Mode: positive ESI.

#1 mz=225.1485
strong (>30%): 109.1012 [C8H13+] 225.1485 [precursor]
medium (5-30%): 95.0855 [C7H11+] 107.0855 [C8H11+] 121.1011 [C9H13+] 147.1168 [C11H15+] 149.0961 [C10H13O+] 165.1274 [C11H17O+] 189.1273 [C13H17O+] 207.1379 [C13H19O2+]
What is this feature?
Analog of 7-methylidene-10-oxo-4-propan-2-ylundec-5-enoic acid (C=C(C=CC(CCC(=O)O)C(C)C)CCC(C)=O); mass difference -28.0313, -C2H4. Formula C13H20O3, [M+H]+. Treat the relationship as a lead only. It comes off at 405 s.

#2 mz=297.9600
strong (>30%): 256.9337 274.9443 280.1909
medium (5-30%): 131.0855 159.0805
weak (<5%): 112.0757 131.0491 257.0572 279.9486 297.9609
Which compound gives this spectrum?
Unknown. It comes off at 411 s.

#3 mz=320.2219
strong (>30%): 320.2220 [precursor]
medium (5-30%): 93.0699 [C7H9+] 110.0964 [C7H12N+] 242.1902 [C17H24N+] 260.2009 [C17H26NO+] 278.2115 [C17H28NO2+] 302.2111 [C19H28NO2+]
weak (<5%): 96.0808 [C6H10N+] 107.0855 [C8H11+] 136.1120 [C9H14N+]
Identity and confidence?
Composition C19H30NO3+; not identified further. (p = 1.00). It comes off at 416 s.

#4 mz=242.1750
strong (>30%): 111.0441 [C6H7O2+] 181.1223 [C11H17O2+]
medium (5-30%): 125.0597 [C7H9O2+] 135.1169 [C10H15+] 145.1012 [C11H13+] 163.1117 [C11H15O+] 209.1200 224.1431 224.1649 [C13H22NO2+] 242.1756 [precursor]
Which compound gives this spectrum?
Composition C13H24NO3+; not identified further. (p = 1.00). It comes off at 420 s.

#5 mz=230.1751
strong (>30%): 198.1487 [C11H20NO2+]
medium (5-30%): 107.0855 [C8H11+] 135.1167 [C10H15+] 152.1433 [C10H18N+] 153.1273 [C10H17O+] 163.1117 [C11H15O+] 170.1539 [C10H20NO+]
weak (<5%): 93.0699 [C7H9+] 97.0648 [C6H9O+] 180.1381 [C11H18NO+]
Identity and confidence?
Ion C12H24NO3+, likely [M+H]+ of C12H23NO3; structure open. (p = 1.00). It comes off at 423 s.

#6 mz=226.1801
strong (>30%): 208.1696 [C13H22NO+] 226.1801 [precursor]
medium (5-30%): 180.1746 [C12H22N+]
weak (<5%): 83.0856 95.0855 110.0964 [C7H12N+] 137.1323 138.0912 [C8H12NO+] 165.1273 198.1852 [C12H24NO+]
Annotation?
Ion C13H24NO2+, likely [M+H]+ of C13H23NO2; structure open. (p = 0.87). It comes off at 424 s.

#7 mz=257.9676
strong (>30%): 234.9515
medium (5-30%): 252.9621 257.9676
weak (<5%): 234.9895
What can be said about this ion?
Unknown. It comes off at 424 s.

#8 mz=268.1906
strong (>30%): 124.1120 [C8H14N+] 268.1907 [precursor]
medium (5-30%): 250.1800 [C15H24NO2+]
weak (<5%): 107.0855 251.1275
What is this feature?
Composition C15H26NO3+; not identified further. (p = 1.00). It comes off at 425 s.

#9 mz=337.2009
strong (>30%): 97.0284 [C5H5O2+] 235.1330 [C14H19O3+] 337.2010 [precursor]
medium (5-30%): 129.0546 [C6H9O3+] 151.0754 [C9H11O2+] 189.1274 [C13H17O+] 207.1380 [C13H19O2+] 295.9178 305.1748 [C18H25O4+]
weak (<5%): 175.1117 [C12H15O+]
Identity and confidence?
Composition C19H29O5+; not identified further. (p = 1.00). It comes off at 428 s.

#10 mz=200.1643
strong (>30%): 81.0700 [C6H9+] 85.0649 [C5H9O+] 95.0855 [C7H11+] 147.1168 [C11H15+] 165.1274 [C11H17O+]
medium (5-30%): 105.0699 [C8H9+] 121.1011 [C9H13+] 123.1168 [C9H15+] 183.1380 [C11H19O2+] 200.1645 [precursor]
Which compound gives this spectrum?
Composition C11H22NO2+; not identified further. (p = 0.96). It comes off at 436 s.

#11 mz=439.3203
strong (>30%): 353.2477 [C24H33O2+] 439.3205 [precursor]
medium (5-30%): 95.0857 [C7H11+] 100.1122 109.1014 [C8H13+] 151.1481 [C11H19+] 195.1380 [C12H19O2+] 297.1850 [C20H25O2+] 327.1960 [C21H27O3+] 420.8309
Which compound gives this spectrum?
Composition C29H43O3+; not identified further. (p = 0.97). It comes off at 443 s.

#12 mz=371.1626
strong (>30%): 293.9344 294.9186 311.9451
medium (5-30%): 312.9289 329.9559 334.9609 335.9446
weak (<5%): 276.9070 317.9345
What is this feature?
No annotation. It comes off at 448 s.

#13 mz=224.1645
strong (>30%): 206.1540 [C13H20NO+] 224.1645 [precursor]
medium (5-30%): 164.1070 [C10H14NO+]
weak (<5%): 136.0757 150.0914 [C9H12NO+] 152.1070 [C9H14NO+] 163.0992 178.1226 [C11H16NO+]
Best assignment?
Ion C13H22NO2+, likely [M+H]+ of C13H21NO2; structure open. (p = 0.86). It comes off at 455 s.

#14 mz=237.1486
strong (>30%): 177.1273 [C12H17O+] 205.1223 [C13H17O2+]
medium (5-30%): 121.0647 [C8H9O+] 125.0709
weak (<5%): 135.1167 159.1169 163.1118
Identity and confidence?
Composition C14H21O3+; not identified further. (p = 1.00). It comes off at 466 s.

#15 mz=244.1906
strong (>30%): 212.1644 [C12H22NO2+]
medium (5-30%): 81.0700 [C6H9+] 83.0856 [C6H11+] 93.0698 [C7H9+] 149.1324 [C11H17+] 166.1590 [C11H20N+] 167.1430 [C11H19O+]
weak (<5%): 107.0854 [C8H11+] 159.1168 [C12H15+] 184.1695 [C11H22NO+]
What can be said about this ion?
Ion C13H26NO3+, likely [M+H]+ of C13H25NO3; structure open. Likely class: Fatty Acyls. (p = 1.00). It comes off at 473 s.

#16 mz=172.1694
strong (>30%): 172.1695 [precursor]
medium (5-30%): 116.1069 [C6H14NO+] 130.1589 [C8H20N+]
weak (<5%): 100.1121 [C6H14N+] 148.9771 154.1592 [C10H20N+]
Which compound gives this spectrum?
Ion C10H22NO+, likely [M+H]+ of C10H21NO; structure open. (p = 0.97). It comes off at 474 s.
Candidates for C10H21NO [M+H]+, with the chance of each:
N,N-Dibutylacetamide, CCCCN(CCCC)C(C)=O 0.17
other 0.83

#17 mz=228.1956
strong (>30%): 228.1950 [precursor]
medium (5-30%): 81.0700 [C6H9+] 83.0857 [C6H11+] 95.0855 [C7H11+] 109.1011 [C8H13+] 119.0855 [C9H11+] 133.1011 [C10H13+] 161.1326 [C12H17+] 196.1695 [C12H22NO+] 211.1688 [C13H23O2+]
What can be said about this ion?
Ion C13H26NO2+, likely [M+H]+ of C13H25NO2; structure open. (p = 0.87). It comes off at 487 s.

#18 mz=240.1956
strong (>30%): 81.0699 [C6H9+] 95.0854 [C7H11+] 109.1011 [C8H13+] 183.1742 [C12H23O+] 240.1967 [precursor]
medium (5-30%): 83.0856 [C6H11+] 85.1012 [C6H13+] 121.1010 [C9H13+] 187.1478 [C14H19+] 223.1692 [C14H23O2+]
Which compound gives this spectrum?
Composition C14H26NO2+; not identified further. (p = 0.99). It comes off at 487 s.

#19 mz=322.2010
strong (>30%): 287.1641 [C18H23O3+]
medium (5-30%): 119.0854 [C9H11+] 187.1115 [C13H15O+] 227.1430 [C16H19O+] 269.1533 [C18H21O2+] 305.1745 [C18H25O4+] 322.2010 [precursor]
weak (<5%): 83.0492 [C5H7O+] 189.1272 241.1585 [C17H21O+]
Which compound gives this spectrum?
Ion C18H28NO4+, likely [M+NH4]+ of C18H24O4; structure open. (p = 0.99). It comes off at 489 s.
Candidates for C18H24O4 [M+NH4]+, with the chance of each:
CC1=CC(=O)C(C)(CCC(=O)O)C2C3CC4CC12CC4(C)O3 0.14
CC(C=CC1(O)C(C)=C(C2CC2)C(=O)CC1(C)C)=CC(=O)O 0.13
C=CCC1=C(C)C(O)(C=CC(C)=CC(=O)O)C(C)(C)CC1=O 0.06
CC12CCC34CC3(CC(=O)O)C(=O)CCC4C1(C)CCC2=O 0.06
other 0.61

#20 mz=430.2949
strong (>30%): 96.0807 [C6H10N+] 112.0756 [C6H10NO+] 430.2953 [precursor]
medium (5-30%): 81.0336 [C5H5O+] 93.0699 [C7H9+] 95.0491 [C6H7O+] 107.0854 [C8H11+] 109.0648 [C7H9O+] 121.0647 [C8H9O+] 124.0757 [C7H10NO+]
Identity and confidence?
Composition C26H40NO4+; not identified further. (p = 1.00). It comes off at 497 s.

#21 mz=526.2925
strong (>30%): 385.2738 [C25H37O3+]
medium (5-30%): 81.0701 [C6H9+] 91.0543 [C7H7+] 93.0698 [C7H9+] 100.1119 [C6H14N+] 105.0699 [C8H9+] 117.0702 [C9H9+] 119.0858 [C9H11+] 145.1011 [C11H13+] 526.2849
Which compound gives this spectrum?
LPE 22:6, C27H44NO7P, [M+H]+; lysophosphatidylethanolamine by its class-specific fragments. It comes off at 506 s.

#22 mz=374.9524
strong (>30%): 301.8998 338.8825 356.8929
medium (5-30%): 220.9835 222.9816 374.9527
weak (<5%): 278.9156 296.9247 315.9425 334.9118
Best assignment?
Unknown. It comes off at 511 s.

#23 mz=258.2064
strong (>30%): 226.1799 [C13H24NO2+]
medium (5-30%): 81.0699 [C6H9+] 83.0855 [C6H11+] 95.0854 [C7H11+] 107.0854 [C8H11+] 163.1479 [C12H19+] 173.1323 [C13H17+] 180.1745 [C12H22N+] 181.1584 [C12H21O+] 234.9511
What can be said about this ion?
Composition C14H28NO3+; not identified further. (p = 1.00). It comes off at 519 s.

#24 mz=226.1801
strong (>30%): 180.1747 [C12H22N+] 226.1796 [precursor]
medium (5-30%): 81.0700 [C6H9+] 83.0857 [C6H11+] 95.0855 [C7H11+] 97.1012 [C7H13+] 107.0855 [C8H11+] 121.1012 [C9H13+] 163.1481 [C12H19+] 181.1586 [C12H21O+]
Best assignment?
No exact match. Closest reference: Brassylic acid, O=C(O)CCCCCCCCCCCC(=O)O ([M+H-H2O]+ 227.1642), shifted by -0.9840 (+HN -O). That gives C13H24NO2+. Probably O replaced by NH (such as acid to amide); the site is not known. Treat the relationship as a lead only. Possibly an in-source product of scan 23. It comes off at 520 s.

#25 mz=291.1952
strong (>30%): 273.1848 [C18H25O2+] 291.1959 [precursor]
medium (5-30%): 133.1011 [C10H13+] 175.1116 [C12H15O+] 203.1429 [C14H19O+] 213.1637 [C16H21+] 229.1587 [C16H21O+] 231.1742 [C16H23O+] 243.2515 255.1743 [C18H23O+]
Which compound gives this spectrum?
Ion C18H27O3+, likely [M+H]+ of C18H26O3; structure open. (p = 0.97). It comes off at 521 s.

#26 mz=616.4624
strong (>30%): 117.0909 [C6H13O2+] 175.1328 [C9H19O3+]
medium (5-30%): 99.0807 [C6H11O+] 115.0754 [C6H11O2+] 233.1747 [C12H25O4+]
weak (<5%): 101.0961 291.2160 599.4362
Identity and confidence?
[M+NH4]+ of C30H62O11: PPG (10), CC(O)COC(C)COC(C)COC(C)COC(C)COC(C)COC(C)COC(C)COC(C)COC(C)CO, or an isomer much like it. Likely class: Organooxygen compounds. (p = 0.95). It comes off at 522 s.
Candidates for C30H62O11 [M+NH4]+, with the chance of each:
PPG (10), CC(O)COC(C)COC(C)COC(C)COC(C)COC(C)COC(C)COC(C)COC(C)COC(C)CO 0.48
CC(O)COC(C)COC(C)COC(C)COC(C)COCC(C)OCC(C)OCC(C)OCC(C)OCC(C)O 0.10
other 0.42

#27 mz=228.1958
strong (>30%): 81.0699 [C6H9+] 83.0855 [C6H11+] 95.0854 [C7H11+] 109.1010 [C8H13+] 175.1479 [C13H19+] 193.1584 [C13H21O+]
medium (5-30%): 97.1010 [C7H13+] 119.0854 [C9H11+] 133.1010 [C10H13+] 228.1952 [precursor]
Identity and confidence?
Composition C13H26NO2+; not identified further. Likely class: Fatty Acyls. (p = 1.00). It comes off at 533 s.

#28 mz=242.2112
strong (>30%): 242.2113 [precursor]
medium (5-30%): 81.0700 [C6H9+] 83.0856 [C6H11+] 93.0698 [C7H9+] 95.0854 [C7H11+] 109.1011 [C8H13+] 133.1010 [C10H13+] 175.1480 [C13H19+] 210.1851 [C13H24NO+] 225.1848 [C14H25O2+]
Annotation?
Composition C14H28NO2+; not identified further. (p = 1.00). It comes off at 534 s.

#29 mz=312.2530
strong (>30%): 186.1487 [C10H20NO2+] 276.2321 [C18H30NO+] 294.2427 [C18H32NO2+]
medium (5-30%): 168.1382 [C10H18NO+] 312.2533 [precursor]
weak (<5%): 138.1276 142.1225 293.9342 294.9183
What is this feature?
Ion C18H34NO3+, likely [M+H]+ of C18H33NO3; structure open. (p = 0.87). It comes off at 547 s.

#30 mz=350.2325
strong (>30%): 100.1120 297.1849 [C20H25O2+] 315.1954 [C20H27O3+] 350.2321 [precursor]
medium (5-30%): 213.1273 215.1431 [C15H19O+] 255.1742 [C18H23O+] 269.1899 [C19H25O+] 287.2000 [C19H27O2+] 333.2058 [C20H29O4+]
Best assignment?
Composition C20H32NO4+; not identified further. (p = 1.00). It comes off at 557 s.

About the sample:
Source given for the study: environmental samples
Mass spectrometer: Q Exactive
This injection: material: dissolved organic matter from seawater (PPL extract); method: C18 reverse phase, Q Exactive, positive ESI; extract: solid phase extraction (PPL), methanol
Data set: Lab ETNP 2017 and 2018
